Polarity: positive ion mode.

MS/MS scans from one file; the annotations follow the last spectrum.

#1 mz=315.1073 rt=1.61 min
strong (>30%): 153.0548 [C8H9O3+] 107.0496 [C7H7O+]
medium (5-30%): 135.0443 [C8H7O2+] 85.0291 [C4H5O2+] 79.0549 [C6H7+]
#2 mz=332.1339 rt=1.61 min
strong (>30%): 153.0547 [C8H9O3+]
medium (5-30%): 135.0445 [C8H7O2+] 107.0495 [C7H7O+] 85.0291 [C4H5O2+]
weak (<5%): 79.0549 [C6H7+]
#3 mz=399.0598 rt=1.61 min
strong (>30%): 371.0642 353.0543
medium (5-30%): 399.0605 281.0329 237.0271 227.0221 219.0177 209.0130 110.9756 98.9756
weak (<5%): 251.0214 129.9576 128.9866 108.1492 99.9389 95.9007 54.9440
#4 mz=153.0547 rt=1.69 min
strong (>30%): 107.0496 [C7H7O+ (CH2O2 lost)] 79.0549 [C6H7+ (C2H2O3 lost)]
medium (5-30%): 153.0548 [C8H9O3+ precursor] 135.0442 [C8H7O2+ (H2O lost)]
weak (<5%): 108.0528 95.0497
#5 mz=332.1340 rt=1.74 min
strong (>30%): 153.0549 [C8H9O3+] 145.0498 [C6H9O4+] 135.0443 [C8H7O2+] 107.0497 [C7H7O+] 85.0291 [C4H5O2+]
medium (5-30%): 315.1076 [C14H19O8+ (NH3 lost)] 163.0605 [C6H11O5+] 127.0393 [C6H7O3+] 109.0287 [C6H5O2+] 97.0291 [C5H5O2+] 79.0550 [C6H7+] 69.0343 [C4H5O+]
weak (<5%): 99.0446 [C5H7O2+] 91.0546 [C7H7+] 91.0396
#6 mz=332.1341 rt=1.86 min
strong (>30%): 332.1341 [C14H22NO8+ precursor] 180.0867 [C6H14NO5+] 145.0496 [C6H9O4+] 107.0496 [C7H7O+] 85.0291 [C4H5O2+]
medium (5-30%): 261.0761 [C14H13O5+ (H9NO3 lost)] 219.0656 [C12H11O4+] 173.0597 [C11H9O2+] 170.0812 [C8H12NO3+] 163.0604 [C6H11O5+] 153.0546 [C8H9O3+] 127.0392 [C6H7O3+] 109.0288 [C6H5O2+] 99.0445 [C5H7O2+] 97.0290 [C5H5O2+] 91.0395 [C3H7O3+] 69.0342 [C4H5O+] 61.0292 [C2H5O2+]
weak (<5%): 279.0883 81.0344 [C5H5O+] 57.0343
#7 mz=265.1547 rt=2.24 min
strong (>30%): 177.0548 [C10H9O3+ feruloyl acylium]
medium (5-30%): 265.1549 [C14H21N2O3+ precursor] 248.1282 [C14H18NO3+ (NH3 lost)] 145.0286 [C9H5O2+] 89.1080 [C4H13N2+ (*NCCCCN)] 72.0816 [C4H10N+ (*CCCCN)]
#8 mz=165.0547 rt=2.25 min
strong (>30%): 147.0442 [C9H7O2+ (H2O lost)]
medium (5-30%): 119.0495 [C8H7O+ (CH2O2 lost)]
weak (<5%): 91.0547
#9 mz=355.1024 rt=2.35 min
strong (>30%): 163.0390 [C9H7O3+]
medium (5-30%): 145.0285 [C9H5O2+] 135.0443 [C8H7O2+]
#10 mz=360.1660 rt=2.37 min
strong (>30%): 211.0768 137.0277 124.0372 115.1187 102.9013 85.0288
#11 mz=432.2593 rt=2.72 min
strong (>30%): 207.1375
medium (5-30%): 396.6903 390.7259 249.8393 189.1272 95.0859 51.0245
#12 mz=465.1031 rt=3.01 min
strong (>30%): 303.0503 [C15H11O7+]
medium (5-30%): 85.0291 [C4H5O2+]
#13 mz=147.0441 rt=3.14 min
strong (>30%): 147.0442 [C9H7O2+ precursor] 119.0494 [C8H7O+ (CO lost)] 91.0547 [C7H7+ (C2O2 lost)]
#14 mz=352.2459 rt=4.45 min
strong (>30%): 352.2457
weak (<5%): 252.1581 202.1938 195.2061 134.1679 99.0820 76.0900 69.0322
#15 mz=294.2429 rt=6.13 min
strong (>30%): 294.2436 [C18H32NO2+ precursor] 277.2163 [C18H29O2+ (NH3 lost)]
medium (5-30%): 259.2059 [C18H27O+ (H2O + NH3 lost)] 249.2218 [C17H29O+ (CH3NO lost)] 241.1939 182.1538 [C11H20NO+] 179.1429 [C12H19O+] 170.1178 [C9H16NO2+] 165.1269 [C11H17O+] 161.1329 [C12H17+] 149.1328 [C11H17+] 147.1168 [C11H15+] 135.1171 [C10H15+] 133.1012 [C10H13+] 125.0965 [C8H13O+] 123.1171 [C9H15+] 121.1016 [C9H13+] 119.0860 [C9H11+] 113.0962 [C7H13O+] 111.0805 [C7H11O+] 109.1015 [C8H13+] 107.0858 [C8H11+] 105.0706 [C8H9+] 97.1017 [C7H13+] 95.0861 [C7H11+] 93.0704 [C7H9+] 91.0550 [C7H7+] 85.1018 [C6H13+] 83.0862 [C6H11+] 81.0706 [C6H9+] 79.0548 [C6H7+] 69.0706 [C5H9+] 67.0550 [C5H7+] 57.0707 [C4H9+] 55.0551 [C4H7+] 55.0186 [C3H3O+]
#16 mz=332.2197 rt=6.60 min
strong (>30%): 332.2195 [C18H31NNaO3+ precursor]
weak (<5%): 216.0431 215.7817 194.1154 [C9H17NNaO2+] 162.9914
#17 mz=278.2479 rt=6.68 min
strong (>30%): 278.2476 [C18H32NO+ precursor] 261.2216 [C18H29O+ (NH3 lost)] 243.2111 [C18H27+ (H2O + NH3 lost)] 163.1480 [C12H19+] 109.1018 [C8H13+] 95.0861 [C7H11+] 81.0706 [C6H9+] 67.0550 [C5H7+]
medium (5-30%): 191.1427 [C13H19O+ (C5H13N lost)] 187.1484 177.1637 [C13H21+] 173.1328 170.1538 [C10H20NO+] 161.1328 [C12H17+] 159.1165 156.1375 151.1483 [C11H19+] 149.1325 [C11H17+] 145.1012 [C11H13+] 142.1226 [C8H16NO+] 137.1326 [C10H17+] 135.1168 [C10H15+] 133.1007 [C10H13+] 131.0857 [C10H11+] 123.1171 [C9H15+] 121.1013 [C9H13+] 119.0859 [C9H11+] 117.0698 [C9H9+] 107.0858 [C8H11+] 93.0704 [C7H9+] 91.0548 [C7H7+] 83.0861 [C6H11+] 79.0549 [C6H7+] 69.0707 [C5H9+] 55.0550 [C4H7+]
#18 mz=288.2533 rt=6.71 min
strong (>30%): 106.0866 [C4H12NO2+] 88.0762 [C4H10NO+]
medium (5-30%): 288.2531 [C16H34NO3+ precursor] 227.2007 [C14H27O2+ (C2H7NO lost)] 70.0660 [C4H8N+]
weak (<5%): 270.2427 [C16H32NO2+ (H2O lost)] 57.0708 [C4H9+]

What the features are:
1 (315.1073): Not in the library, but it fragments like 2-methyl-3-[(2S,3R,4S,5S,6R)-3,4,5-trihydroxy-6-(hydroxymethyl)oxan-2-yl]oxypyran-4-one (Cc1occc(=O)c1OC1OC(CO)C(O)C(O)C1O) offset by +26.0157 = +C2H2. Formula C14H18O8, [M+H]+. Most simply C2H2 more (two carbons and a double bond), position undetermined. The link is tentative.
2 (332.1339): C14H22NO8+; most likely C14H18O8 as [M+NH4]+. No structure assigned. Class: Organooxygen compounds.
3 (399.0598): Unknown.
4 (153.0547): Composition C8H9O3+; not identified further.
5 (332.1340): Composition C14H22NO8+; not identified further.
Chance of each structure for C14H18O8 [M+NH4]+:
- 11% O=C1C=CC(=O)C(CCOC2OC(CO)C(O)C(O)C2O)=C1 (in silico)
- 7% Phyllanthurinolactone, O=C1C=C2C=CC(OC3OC(CO)C(O)C(O)C3O)CC2O1
- 5% OCC1OC2OCC(c3ccc(O)c(O)c3)OC2C(O)C1O
- 77% other
6 (332.1341): Composition C14H22NO8+; not identified further. (p = 1.00)
7 (265.1547): Feruloylputrescine, C14H20N2O3, [M+H]+, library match (level 2). SMILES COc1cc(C=CC(=O)NCCCCN)ccc1O. (Phenylpropanoids and polyketides > Cinnamic acids and derivatives)
8 (165.0547): Composition C9H9O3+; not identified further.
9 (355.1024): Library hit: Chlorogenic Acid; C16H18O9; [M+H]+; O=C(C=Cc1ccc(O)c(O)c1)OC1CC(O)(C(=O)O)CC(O)C1O. Ambiguous: Cryptochlorogenic acid (O=C(C=Cc1ccc(O)c(O)c1)OC1C(O)CC(O)(C(=O)O)CC1O) fits too.
10 (360.1660): Unassigned.
11 (432.2593): No annotation.
12 (465.1031): [M+H]+ of Hyperoside (C21H20O12); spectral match. O=c1c(OC2OC(CO)C(O)C(O)C2O)c(-c2ccc(O)c(O)c2)oc2cc(O)cc(O)c12 Ambiguous: Isoquercitroside (O=c1c(OC2OC(C(O)CO)C(O)C2O)c(-c2ccc(O)c(O)c2)oc2cc(O)cc(O)c12) fits too.
13 (147.0441): Composition C9H7O2+; not identified further.
14 (352.2459): No confident match or formula.
15 (294.2429): Composition C18H32NO2+; not identified further.
16 (332.2197): Composition C18H31NNaO3+; not identified further. This ion alone may not settle the call. (p = 0.96)
17 (278.2479): Composition C18H32NO+; not identified further.
18 (288.2533): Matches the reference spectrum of Lauryl diethanolamide. Formula C16H33NO3, ion [M+H]+, structure CCCCCCCCCCCC(=O)N(CCO)CCO. Chain, branch and double-bond positions are not determined. Class: Fatty Acyls.
